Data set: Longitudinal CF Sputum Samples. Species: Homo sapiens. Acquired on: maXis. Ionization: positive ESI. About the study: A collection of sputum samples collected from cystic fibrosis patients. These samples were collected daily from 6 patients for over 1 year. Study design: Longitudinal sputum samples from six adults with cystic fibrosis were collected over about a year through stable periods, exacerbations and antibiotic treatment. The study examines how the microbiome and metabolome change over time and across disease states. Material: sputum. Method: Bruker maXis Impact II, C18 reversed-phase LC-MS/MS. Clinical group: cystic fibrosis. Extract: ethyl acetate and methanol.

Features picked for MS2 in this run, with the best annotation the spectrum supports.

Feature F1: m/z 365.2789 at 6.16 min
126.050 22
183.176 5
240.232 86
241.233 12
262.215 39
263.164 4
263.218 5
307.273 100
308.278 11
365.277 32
[M+Na]+ of C19H38N2O3: Lauramidopropyl betaine, CCCCCCCCCCCC(=O)NCCC[N+](C)(C)CC(=O)[O-], or an isomer much like it. Likely class: Carboxylic acids and derivatives.
Ranked candidates for C19H38N2O3 [M+Na]+: Lauramidopropyl betaine, CCCCCCCCCCCC(=O)NCCC[N+](C)(C)CC(=O)[O-], p=0.48; other, p=0.52
Peak assignments: 240.232: C15H30NO+; 262.215: C17H28NO+; 307.273: C19H35N2O+; 365.277: C19H38N2NaO3+ precursor

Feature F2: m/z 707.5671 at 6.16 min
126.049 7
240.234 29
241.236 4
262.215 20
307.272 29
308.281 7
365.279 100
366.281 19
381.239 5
Ion formula C38H76N4NaO6+; adduct and structure open.
Peak assignments: 262.215: C17H28NO+

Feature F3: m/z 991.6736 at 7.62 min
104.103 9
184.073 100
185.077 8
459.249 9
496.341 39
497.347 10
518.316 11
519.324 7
Ion formula C48H101N2O14P2+; adduct and structure open.
Peak assignments: 184.073: C5H15NO4P+; 496.341: C31H46NO4+

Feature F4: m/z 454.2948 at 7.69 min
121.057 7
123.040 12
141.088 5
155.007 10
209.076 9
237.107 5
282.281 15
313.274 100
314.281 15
[M+H]+ of LPE 16:0, C21H44NO7P (rule-based lipid annotation).
Peak assignments: 313.274: C19H37O3+

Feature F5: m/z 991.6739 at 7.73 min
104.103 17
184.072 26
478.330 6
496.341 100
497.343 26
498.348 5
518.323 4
Ion formula C48H101N2O14P2+; adduct and structure open. Likely class: Glycerophospholipids.
Peak assignments: 184.072: C5H15NO4P+; 478.330: C31H44NO3+; 496.341: C31H46NO4+

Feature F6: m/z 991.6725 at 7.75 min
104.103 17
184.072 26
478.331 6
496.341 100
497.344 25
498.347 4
Ion formula C48H101N2O14P2+; adduct and structure open.
Peak assignments: 184.072: C5H15NO4P+; 478.331: C31H44NO3+; 496.341: C31H46NO4+

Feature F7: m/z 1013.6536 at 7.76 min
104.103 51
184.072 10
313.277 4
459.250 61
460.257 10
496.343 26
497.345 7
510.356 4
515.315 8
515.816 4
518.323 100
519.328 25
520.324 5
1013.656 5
Ion formula C48H100N2NaO14P2+; adduct and structure open. Likely class: Glycerophospholipids.

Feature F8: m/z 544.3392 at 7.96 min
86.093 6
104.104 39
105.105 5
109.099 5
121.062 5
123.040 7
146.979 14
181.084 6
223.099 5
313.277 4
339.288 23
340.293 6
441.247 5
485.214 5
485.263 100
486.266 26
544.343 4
Likely formula C26H52NO7P ([M+Na]+, ion C26H52NNaO7P+).
Peak assignments: 121.062: C6H10NaO+; 339.288: C21H39O3+; 485.263: C23H43NaO7P+

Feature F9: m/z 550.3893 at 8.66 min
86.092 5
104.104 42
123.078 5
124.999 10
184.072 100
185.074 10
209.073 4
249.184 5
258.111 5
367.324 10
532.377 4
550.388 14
LPC 20:1, C28H56NO7P, [M+H]+ (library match).
Peak assignments: 124.999: C2H6O4P+; 184.072: C5H15NO4P+; 550.388: C28H57NO7P+ precursor

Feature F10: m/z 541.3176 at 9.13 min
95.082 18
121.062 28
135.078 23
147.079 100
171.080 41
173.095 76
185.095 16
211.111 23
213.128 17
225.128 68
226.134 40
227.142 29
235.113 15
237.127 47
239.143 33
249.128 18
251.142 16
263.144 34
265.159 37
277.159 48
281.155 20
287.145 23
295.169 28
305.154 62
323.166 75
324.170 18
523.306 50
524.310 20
Neutral formula C32H44O7 ([M+H]+); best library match Ciclesonide, SMILES CC(C)C(=O)OCC(=O)C12OC(C3CCCCC3)OC1CC1C3CC=C4CC(=O)C=CC4(C)C3C(O)CC12C.
Peak assignments: 171.080: C12H11O+; 173.095: C12H13O+; 185.095: C13H13O+; 211.111: C15H15O+; 226.134: C16H18O+•; 227.142: C16H19O+; 237.127: C17H17O+; 239.143: C17H19O+; 251.142: C18H19O+; 265.159: C19H21O+

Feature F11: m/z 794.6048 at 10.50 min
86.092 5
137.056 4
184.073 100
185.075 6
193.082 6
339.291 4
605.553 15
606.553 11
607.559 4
[M+H]+ of PC O-38:5, C46H84NO7P (rule-based lipid annotation).
Peak assignments: 184.073: C5H15NO4P+; 606.553: C35H77NO4P+

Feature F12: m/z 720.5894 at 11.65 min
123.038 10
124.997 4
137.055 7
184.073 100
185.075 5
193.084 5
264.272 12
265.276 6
Level 3: PC O-32:0 | C40H82NO7P | [M+H]+. Sum composition; the individual chains are not resolved.
Peak assignments: 184.073: C5H15NO4P+
